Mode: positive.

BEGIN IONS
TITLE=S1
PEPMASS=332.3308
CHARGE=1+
58.065 39 C3H8N+
70.065 4 C4H8N+
86.096 3
91.054 100 C7H7+
235.152 4
240.269 25 C16H34N+
332.331 41 precursor
END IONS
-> Ion formula C23H42N+; adduct and structure open. Likely class: Benzene and substituted derivatives. Confidence 1.00. RT 1.5 min. Energy setting: 50.

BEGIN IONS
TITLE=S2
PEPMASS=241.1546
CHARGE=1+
54.034 9 C3H4N+
55.054 10 C4H7+
56.049 3
69.070 7 C5H9+
70.065 95 C4H8N+
72.081 13 C4H10N+
82.065 100 C5H8N+
84.081 3
86.096 17 C5H12N+
88.039 3
98.096 3
110.060 4 C6H8NO+
112.112 6 C7H14N+
127.086 8 C6H11N2O+
128.071 6 C6H10NO2+
138.127 2
139.086 11 C7H11N2O+
144.102 2
167.154 12 C10H19N2+
177.139 5 C11H17N2+
195.149 53 C11H19N2O+
END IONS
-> C12H21N2O3+; most likely C12H20N2O3 as [M+H]+. No structure assigned. Confidence 0.85. RT 1.6 min. Energy setting: 50.
Ranked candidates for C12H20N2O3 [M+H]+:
- 0.11 CCC(C)C(NC(=O)C1=NCCCC1)C(=O)O (in silico)
- 0.03 CC(C)CC(NC(=O)C1=NCCCC1)C(=O)O (in silico)
- 0.86 other

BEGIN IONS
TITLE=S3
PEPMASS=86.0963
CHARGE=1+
41.038 21 C3H5+
42.034 5 C2H4N+
43.054 18 C3H7+
44.049 70 C2H6N+
57.057 7
58.065 3 C3H8N+
68.942 1
69.033 2
69.070 27 C5H9+
86.096 100 precursor
END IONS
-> Ion formula C5H12N+; adduct and structure open. Confidence 1.00. RT 1.5 min. Energy setting: 50.

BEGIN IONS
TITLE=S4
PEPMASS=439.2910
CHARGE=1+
70.065 100 C4H8N+
86.096 17 C5H12N+
96.081 3
98.060 6 C5H8NO+
98.097 4 C6H12N+
126.055 6 C6H8NO2+
181.134 2
183.149 7 C10H19N2O+
211.145 3
229.155 18 C11H21N2O3+
326.208 12 C16H28N3O4+
END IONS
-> C22H39N4O5+; most likely C22H38N4O5 as [M+H]+. No structure assigned. Confidence 0.98. RT 1.5 min. Energy setting: 50.
Ranked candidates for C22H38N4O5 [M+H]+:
- 0.04 CC(C)CC(N)C(=O)N1CCCC1C(=O)N1CCCC1C(=O)NC(CC(C)C)C(=O)O
- 0.04 CCC(C)C(NC(=O)C1CCCN1C(=O)C1CCCN1C(=O)C(N)CC(C)C)C(=O)O (in silico)
- 0.03 CCC(C)C(N)C(=O)N1CCCC1C(=O)N1CCCC1C(=O)NC(C(=O)O)C(C)CC (in silico)
- 0.03 CCC(C)C(N)C(=O)N1CCCC1C(=O)N1CCCC1C(=O)NC(CC(C)C)C(=O)O (in silico)
- 0.86 other

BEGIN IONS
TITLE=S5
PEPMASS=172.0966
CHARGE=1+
43.018 17 C2H3O+
56.049 100 C3H6N+
67.054 21 C5H7+
70.065 14 C4H8N+
112.076 16 C6H10NO+
124.076 10 C7H10NO+
142.086 57 C7H12NO2+
172.097 39 precursor
END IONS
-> Ion formula C8H14NO3+; adduct and structure open. Confidence 1.00. RT 1.5 min. Energy setting: 50.

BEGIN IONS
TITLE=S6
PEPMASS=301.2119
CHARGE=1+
55.054 10 C4H7+
56.046 9
56.049 39 C3H6N+
58.065 100 C3H8N+
69.070 27 C5H9+
70.065 30 C4H8N+
72.081 9 C4H10N+
74.060 11 C3H8NO+
84.044 24 C4H6NO+
84.080 10 C5H10N+
86.060 33 C4H8NO+
86.096 72 C5H12N+
100.075 16 C5H10NO+
108.019 8
124.112 13 C8H14N+
126.092 32 C7H12NO+
126.128 17 C8H16N+
132.102 26 C6H14NO2+
142.122 67 C8H16NO+
154.159 34 C10H20N+
169.134 15 C9H17N2O+
200.165 13 C11H22NO2+
215.829 8
301.212 10 precursor
END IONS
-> C15H29N2O4+; most likely C15H28N2O4 as [M+H]+. No structure assigned. Likely class: Carboxylic acids and derivatives. Confidence 0.93. RT 1.5 min. Energy setting: 50.

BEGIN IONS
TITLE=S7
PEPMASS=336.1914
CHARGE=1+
56.915 8
57.904 8
72.081 52 C4H10N+
91.021 9
120.081 100 C8H10N+
135.056 7 C7H7N2O+
143.090 10
177.101 11 C10H13N2O+
191.119 13
219.150 14 C13H19N2O+
302.159 8
END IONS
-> C17H26N3O4+; most likely C17H25N3O4 as [M+H]+. No structure assigned. Confidence 0.96. RT 1.5 min. Energy setting: 50.

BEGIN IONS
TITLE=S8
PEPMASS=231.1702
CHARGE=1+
55.054 16 C4H7+
69.070 6
70.065 3 C4H8N+
72.081 100 C4H10N+
86.096 90 C5H12N+
132.102 2 C6H14NO2+
END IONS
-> Level 2: ValylIsoleucine | C11H22N2O3 | [M+H]+ | CCC(C)C(NC(=O)C(N)C(C)C)C(=O)O No standard was run, so an isomer is possible. RT 1.5 min. Energy setting: 50.

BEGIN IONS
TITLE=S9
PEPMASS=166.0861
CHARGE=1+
79.054 2 C6H7+
81.045 2
83.060 3
93.045 2
93.070 3 C7H9+
103.054 12 C8H7+
107.050 2 C7H7O+
110.071 11
120.081 100 C8H10N+
166.086 3 precursor
END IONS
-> Putatively Phenylalanine (C9H11NO2, [M+H]+): NC(Cc1ccccc1)C(=O)O. Class: Organic acids and derivatives > Carboxylic acids and derivatives. RT 1.5 min. Energy setting: 50.

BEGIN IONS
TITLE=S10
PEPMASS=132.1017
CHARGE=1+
41.039 3 C3H5+
43.054 4 C3H7+
44.049 14 C2H6N+
57.033 7
58.029 3
58.065 3
68.049 2
69.070 7 C5H9+
86.060 6
86.096 100 C5H12N+
END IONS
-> Level 3: C6H13NO2 | [M+H]+ | Leucine or isomer | CC(C)CC(N)C(=O)O Could also be Norleucine (CCCCC(N)C(=O)O). (Organic acids and derivatives > Carboxylic acids and derivatives) Co-elutes with S6, which gives this ion as a fragment: possibly formed in the source. RT 1.6 min. Energy setting: 50.

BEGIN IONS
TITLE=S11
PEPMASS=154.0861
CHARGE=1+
55.054 6 C4H7+
70.065 5 C4H8N+
79.054 2 C6H7+
80.049 6 C5H6N+
81.033 2
81.070 5 C6H9+
84.081 19 C5H10N+
93.058 2
95.085 1
96.044 2
97.028 2
98.096 3 C6H12N+
108.044 3 C6H6NO+
108.081 55 C7H10N+
109.065 2
114.846 1
126.055 4 C6H8NO2+
126.091 11 C7H12NO+
136.076 20 C8H10NO+
154.086 100 precursor
END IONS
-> Ion formula C8H12NO2+; adduct and structure open. Confidence 1.00. RT 1.6 min. Energy setting: 50.
Ranked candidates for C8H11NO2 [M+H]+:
- 0.13 3-pyrrolidin-1-yl-2H-furan-5-one, O=C1C=C(N2CCCC2)CO1
- 0.87 other

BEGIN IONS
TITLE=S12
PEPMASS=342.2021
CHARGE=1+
69.070 2
70.065 100 C4H8N+
72.081 4 C4H10N+
86.096 20 C5H12N+
98.096 12 C6H12N+
183.149 19 C10H19N2O+
197.165 2
END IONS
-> C16H28N3O5+; most likely C16H27N3O5 as [M+H]+. No structure assigned. Confidence 0.98. RT 1.5 min. Energy setting: 50.

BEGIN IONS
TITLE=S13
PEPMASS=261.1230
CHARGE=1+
56.050 4 C3H6N+
57.039 3
68.049 28 C4H6N+
70.065 24 C4H8N+
84.044 10 C4H6NO+
84.080 4
86.096 5 C5H12N+
91.054 21 C7H7+
96.044 7 C5H6NO+
98.060 3
102.038 4
102.949 3
103.054 17 C8H7+
107.049 15 C7H7O+
110.097 3
114.055 8 C5H8NO2+
117.058 3
120.080 25 C8H10N+
124.063 6
136.076 13 C8H10NO+
160.112 86 C11H14N+
170.096 23 C12H12N+
187.123 100 C12H15N2+
197.108 8 C13H13N2+
197.129 5
215.118 44 C13H15N2O+
261.125 10 precursor
END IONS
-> Ion formula C14H17N2O3+; adduct and structure open. Likely class: Carboxylic acids and derivatives. Confidence 1.00. RT 1.6 min. Energy setting: 50.
Ranked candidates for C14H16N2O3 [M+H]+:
- 0.14 cyclo(-L-Phe-D-6-Hyp), O=C1C(Cc2ccccc2)N=C(O)C2(O)CCCN12
- 0.06 cyclo(Phe-4-Hyp), O=C1C(Cc2ccccc2)N=C(O)C2CC(O)CN12
- 0.06 3S-hydroxylcyclo(S-Pro-S-Phe), O=C1NC(Cc2ccccc2)C(=O)N2C(O)CCC12
- 0.74 other

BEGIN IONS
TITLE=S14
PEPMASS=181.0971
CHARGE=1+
54.034 7 C3H4N+
55.054 9 C4H7+
68.049 26 C4H6N+
69.070 32 C5H9+
70.065 35 C4H8N+
82.065 85 C5H8N+
84.044 7 C4H6NO+
84.081 8 C5H10N+
96.045 13 C5H6NO+
111.092 6 C6H11N2+
113.071 25 C5H9N2O+
114.055 16 C5H8NO2+
121.076 4 C7H9N2+
122.084 8
124.112 35
125.071 39 C6H9N2O+
126.128 14
128.071 5 C6H10NO2+
135.092 51 C8H11N2+
136.099 7
136.112 7
137.108 8 C8H13N2+
139.087 10 C7H11N2O+
153.103 5 C8H13N2O+
153.139 66
163.086 27 C9H11N2O+
163.124 17
181.097 100 precursor
END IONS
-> Ion formula C9H13N2O2+; adduct and structure open. Confidence 0.97. RT 1.5 min. Energy setting: 50.

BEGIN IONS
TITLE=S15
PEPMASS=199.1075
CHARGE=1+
55.054 12 C4H7+
56.049 7 C3H6N+
66.034 6 C4H4N+
69.070 14 C5H9+
70.065 73 C4H8N+
72.081 88 C4H10N+
82.065 5 C5H8N+
86.096 100 C5H12N+
97.076 7 C5H9N2+
118.065 5 C8H8N+
121.076 21 C7H9N2+
125.071 26 C6H9N2O+
133.076 9 C8H9N2+
135.091 22 C8H11N2+
137.070 8 C7H9N2O+
153.102 24 C8H13N2O+
153.139 17
163.087 25 C9H11N2O+
181.076 5
181.097 14 C9H13N2O2+
199.108 13 precursor
END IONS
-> C9H15N2O3+; most likely C9H14N2O3 as [M+H]+. No structure assigned. Confidence 0.87. RT 1.5 min. Energy setting: 50.

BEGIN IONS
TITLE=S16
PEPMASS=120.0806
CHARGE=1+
56.049 26 C3H6N+
57.034 3
65.008 2
74.060 27
77.038 3 C6H5+
91.054 6 C7H7+
93.070 9 C7H9+
97.102 2
102.055 5
103.054 52 C8H7+
105.044 2
120.081 100 precursor
END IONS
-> Ion formula C8H10N+; adduct and structure open. Confidence 1.00. RT 1.5 min. Energy setting: 50.

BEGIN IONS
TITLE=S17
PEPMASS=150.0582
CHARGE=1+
56.049 100 C3H6N+
61.011 64 C2H5S+
74.024 8
102.055 16 C4H8NO2+
104.053 28 C4H10NS+
109.149 6
133.032 21 C5H9O2S+
END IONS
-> [M+H]+, C5H11NO2S, CSCCC(N)C(=O)O, Methionine [level 2]. (Carboxylic acids and derivatives). RT 1.5 min. Energy setting: 50.

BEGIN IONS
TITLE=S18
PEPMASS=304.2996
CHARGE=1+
58.065 37 C3H8N+
91.054 100 C7H7+
212.237 23 C14H30N+
304.299 34 precursor
END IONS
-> Ion formula C21H38N+; adduct and structure open. Likely class: Benzene and substituted derivatives. Confidence 1.00. RT 1.6 min. Energy setting: 50.

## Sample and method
Organism or sample type: Escherichia coli
Instrument: Thermo Orbitrap Exploris 240
Strain: clinical isolate
Dose: 4x MIC
Material: culture supernatant
Time: 4 h
Dataset: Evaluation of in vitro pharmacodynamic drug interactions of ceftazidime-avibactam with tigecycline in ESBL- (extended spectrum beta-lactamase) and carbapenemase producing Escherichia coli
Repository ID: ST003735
